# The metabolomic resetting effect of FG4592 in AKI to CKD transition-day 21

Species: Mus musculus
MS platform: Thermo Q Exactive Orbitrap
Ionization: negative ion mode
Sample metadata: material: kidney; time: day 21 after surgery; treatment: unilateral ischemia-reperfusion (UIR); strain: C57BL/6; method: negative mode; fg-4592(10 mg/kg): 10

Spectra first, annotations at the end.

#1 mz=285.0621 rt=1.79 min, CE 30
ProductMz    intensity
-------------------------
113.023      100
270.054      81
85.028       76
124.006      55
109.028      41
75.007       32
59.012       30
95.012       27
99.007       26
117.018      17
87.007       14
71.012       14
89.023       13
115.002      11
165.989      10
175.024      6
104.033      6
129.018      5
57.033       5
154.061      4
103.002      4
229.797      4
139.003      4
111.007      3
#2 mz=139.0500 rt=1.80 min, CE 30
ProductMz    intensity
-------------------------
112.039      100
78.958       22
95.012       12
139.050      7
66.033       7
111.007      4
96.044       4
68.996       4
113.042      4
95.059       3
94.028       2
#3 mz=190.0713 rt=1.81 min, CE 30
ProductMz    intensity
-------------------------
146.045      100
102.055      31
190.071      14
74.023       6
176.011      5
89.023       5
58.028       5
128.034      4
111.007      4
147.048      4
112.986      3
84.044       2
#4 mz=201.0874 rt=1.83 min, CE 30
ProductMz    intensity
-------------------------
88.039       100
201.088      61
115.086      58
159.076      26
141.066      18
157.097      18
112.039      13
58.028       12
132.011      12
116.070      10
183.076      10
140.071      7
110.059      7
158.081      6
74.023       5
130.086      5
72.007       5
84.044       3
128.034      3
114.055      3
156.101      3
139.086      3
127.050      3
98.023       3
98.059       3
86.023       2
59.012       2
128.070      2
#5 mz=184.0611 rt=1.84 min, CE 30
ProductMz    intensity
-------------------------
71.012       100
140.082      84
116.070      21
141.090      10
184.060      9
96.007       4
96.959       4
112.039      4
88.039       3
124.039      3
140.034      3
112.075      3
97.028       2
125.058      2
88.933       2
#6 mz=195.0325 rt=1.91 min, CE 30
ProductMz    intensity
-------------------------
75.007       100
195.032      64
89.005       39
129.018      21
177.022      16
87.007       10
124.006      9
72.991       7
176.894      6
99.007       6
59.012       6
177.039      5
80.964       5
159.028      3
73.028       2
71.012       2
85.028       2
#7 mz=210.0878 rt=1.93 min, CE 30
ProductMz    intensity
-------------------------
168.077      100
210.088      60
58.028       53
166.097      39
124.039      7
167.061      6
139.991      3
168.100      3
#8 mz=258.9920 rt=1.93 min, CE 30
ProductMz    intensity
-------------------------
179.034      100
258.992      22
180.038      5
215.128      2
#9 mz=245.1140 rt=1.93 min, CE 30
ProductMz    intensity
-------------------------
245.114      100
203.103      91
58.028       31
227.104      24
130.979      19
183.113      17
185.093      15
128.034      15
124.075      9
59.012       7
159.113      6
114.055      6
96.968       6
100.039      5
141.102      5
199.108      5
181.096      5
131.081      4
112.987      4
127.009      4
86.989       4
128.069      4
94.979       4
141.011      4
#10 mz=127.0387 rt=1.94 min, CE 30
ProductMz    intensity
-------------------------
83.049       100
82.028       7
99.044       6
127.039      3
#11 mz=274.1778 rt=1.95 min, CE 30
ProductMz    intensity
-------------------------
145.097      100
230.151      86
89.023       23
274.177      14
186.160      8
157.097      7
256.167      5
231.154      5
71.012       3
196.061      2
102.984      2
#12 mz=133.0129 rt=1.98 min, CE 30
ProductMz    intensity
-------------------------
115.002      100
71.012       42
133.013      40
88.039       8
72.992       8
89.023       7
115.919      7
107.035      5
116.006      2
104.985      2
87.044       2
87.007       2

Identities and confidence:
1 (285.0621): C12H13O8-; most likely C12H14O8 as [M-H]-. No structure assigned. Class: Organooxygen compounds.
Structure candidates for C12H14O8 [M-H]-, most likely first: Diphenol glucuronide, O=C(O)C1OC(Oc2ccccc2O)C(O)C(O)C1O: 0.10 | Quinol glucuronide, O=C(O)C1OC(Oc2ccc(O)cc2)C(O)C(O)C1O: 0.09 | O=C(O)C1OC(Oc2cccc(O)c2)C(O)C(O)C1O: 0.09 | something else: 0.72
Peak assignments: 57.033: C3H5O- | 59.012: C2H3O2- | 71.012: C3H3O2- | 75.007: C2H3O3- | 85.028: C4H5O2- | 87.007: C3H3O3- loss of C9H10O5 | 89.023: C3H5O3- loss of C9H8O5 | 95.012: C5H3O2- loss of C7H10O6 | 99.007: C4H3O3- loss of C8H10O5 | 103.002: C3H3O4- loss of C9H10O4 | 109.028: C6H5O2- loss of C6H8O6 | 113.023: C5H5O3- loss of C7H8O5 | 115.002: C4H3O4- loss of C8H10O4 | 117.018: C4H5O4- loss of C8H8O4 | 129.018: C5H5O4- loss of C7H8O4 | 175.024: C6H7O6- loss of C6H6O2
2 (139.0500): C6H7N2O2-; most likely C6H8N2O2 as [M-H]-. No structure assigned. Confidence 0.86.
Peak assignments: 66.033: C4H4N- loss of C2H3NO2 | 68.996: C3HO2- loss of C3H6N2 | 95.012: C5H3O2- loss of CH4N2 | 96.044: C5H6NO- loss of HNCO | 112.039: C5H6NO2- loss of HCN | 139.050: precursor
3 (190.0713): The ion is C7H12NO5-.
Peak assignments: 58.028: C2H4NO- loss of C5H8O4 | 74.023: C2H4NO2- loss of C5H8O3 | 89.023: C3H5O3- loss of C4H7NO2 | 102.055: C4H8NO2- loss of C3H4O3 | 128.034: C5H6NO3- loss of C2H6O2 | 146.045: C5H8NO4- loss of C2H4O | 190.071: precursor
4 (201.0874): The ion is C8H13N2O4-.
Peak assignments: 58.028: C2H4NO- loss of C6H9NO3 | 72.007: C2H2NO2- loss of C6H11NO2 | 74.023: C2H4NO2- loss of C6H9NO2 | 88.039: C3H6NO2- loss of C5H7NO2 | 110.059: C6H8NO- loss of C2H5NO3 | 112.039: C5H6NO2- loss of C3H7NO2 | 115.086: C5H11N2O- loss of C3H2O3 | 116.070: C5H10NO2- loss of C3H3NO2 | 130.086: C6H12NO2- loss of C2HNO2 | 140.071: C7H10NO2- loss of CH3NO2 | 141.066: C6H9N2O2- loss of C2H4O2 | 157.097: C7H13N2O2- loss of CO2 | 158.081: C7H12NO3- loss of HNCO | 159.076: C6H11N2O3- loss of C2H2O | 183.076: C8H11N2O3- loss of H2O | 201.088: precursor
5 (184.0611): The ion is C8H10NO4-. Confidence 0.99.
Peak assignments: 71.012: C3H3O2- loss of C5H7NO2 | 96.007: C4H2NO2- loss of C4H8O2 | 184.060: precursor
6 (195.0325): C6H11O5S-; most likely C6H12O5S as [M-H]-. No structure assigned.
Structure candidates for C6H12O5S [M-H]-, most likely first: CSCC(O)C(O)C(O)C(=O)O (in silico): 0.17 | 6-methylsulfanyloxane-2,3,4,5-tetrol, CSC1OC(O)C(O)C(O)C1O: 0.04 | S-methyl (2R,3R,4R)-2,3,4,5-tetrahydroxypentanethioate, CSC(=O)C(O)C(O)C(O)CO: 0.04 | something else: 0.75
Peak assignments: 59.012: C2H3O2- loss of C4H8O3S | 72.991: C2HO3- loss of C4H10O2S | 75.007: C2H3O3- loss of C4H8O2S | 80.964: HO3S- loss of C6H10O2 | 87.007: C3H3O3- loss of C3H8O2S | 89.005: C3H5OS- loss of C3H6O4 | 99.007: C4H3O3- loss of C2H8O2S | 129.018: C5H5O4- loss of CH6OS | 177.022: C6H9O4S- loss of H2O | 195.032: precursor
7 (210.0878): C9H12N3O3-; most likely C9H13N3O3 as [M-H]-. No structure assigned. Confidence 0.71.
Structure candidates for C9H13N3O3 [M-H]-, most likely first: N-Acetyl-3-methylhistidine, CC(=O)NC(Cc1cncn1C)C(=O)O: 0.36 | something else: 0.64
Peak assignments: 58.028: C2H4NO- loss of C7H8N2O2 | 124.039: C6H6NO2- loss of C3H6N2O | 166.097: C8H12N3O- loss of CO2 | 168.077: C7H10N3O2- loss of C2H2O | 210.088: precursor
8 (258.9920): C9H7O7S-; most likely C9H8O7S as [M-H]-. No structure assigned. Confidence 0.99.
Structure candidates for C9H8O7S [M-H]-, most likely first: caffeic acid 3-sulfate, O=C(O)C=Cc1ccc(O)c(OS(=O)(=O)O)c1: 0.17 | Caffeic acid 4-O-sulfate, O=C(O)C=Cc1ccc(OS(=O)(=O)O)c(O)c1: 0.17 | something else: 0.66
Peak assignments: 179.034: C9H7O4- loss of SO3 | 258.992: precursor
9 (245.1140): The ion is C10H17N2O5-. Class: Carboxylic acids and derivatives.
Peak assignments: 58.028: C2H4NO- loss of C8H13NO4 | 59.012: C2H3O2- loss of C8H14N2O3 | 100.039: C4H6NO2- loss of C6H11NO3 | 112.987: C4HO4- loss of C6H16N2O | 114.055: C5H8NO2- loss of C5H9NO3 | 124.075: C7H10NO- loss of C3H7NO4 | 128.034: C5H6NO3- loss of C5H11NO2 | 128.069: C6H10NO2- loss of C4H7NO3 | 131.081: C5H11N2O2- loss of C5H6O3 | 141.102: C7H13N2O- loss of C3H4O4 | 159.113: C7H15N2O2- loss of C3H2O3 | 181.096: C9H13N2O2- loss of CH2O2 + H2O | 183.113: C9H15N2O2- loss of CH2O3 | 185.093: C8H13N2O3- loss of C2H4O2 | 199.108: C9H15N2O3- loss of CH2O2 | 203.103: C8H15N2O4- loss of C2H2O | 227.104: C10H15N2O4- loss of H2O | 245.114: precursor
10 (127.0387): The ion is C6H7O3-.
Peak assignments: 83.049: C5H7O- loss of CO2 | 99.044: C5H7O2- loss of CO | 127.039: precursor
11 (274.1778): C12H24N3O4-; most likely C12H25N3O4 as [M-H]-. No structure assigned.
Peak assignments: 89.023: C3H5O3- loss of C9H19N3O | 145.097: C6H13N2O2- loss of C6H11NO2 | 157.097: C7H13N2O2- loss of C5H11NO2 | 186.160: C9H20N3O- loss of C3H4O3 | 230.151: C10H20N3O3- loss of C2H4O | 274.177: precursor
12 (133.0129): [M-H]- of Malic acid (C4H6O5); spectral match. O=C(O)CC(O)C(=O)O.
Peak assignments: 71.012: C3H3O2- loss of CH2O3 | 72.992: C2HO3- loss of C2H4O2 | 87.007: C3H3O3- loss of CH2O2 | 89.023: C3H5O3- loss of CO2 | 115.002: C4H3O4- loss of H2O | 133.013: precursor
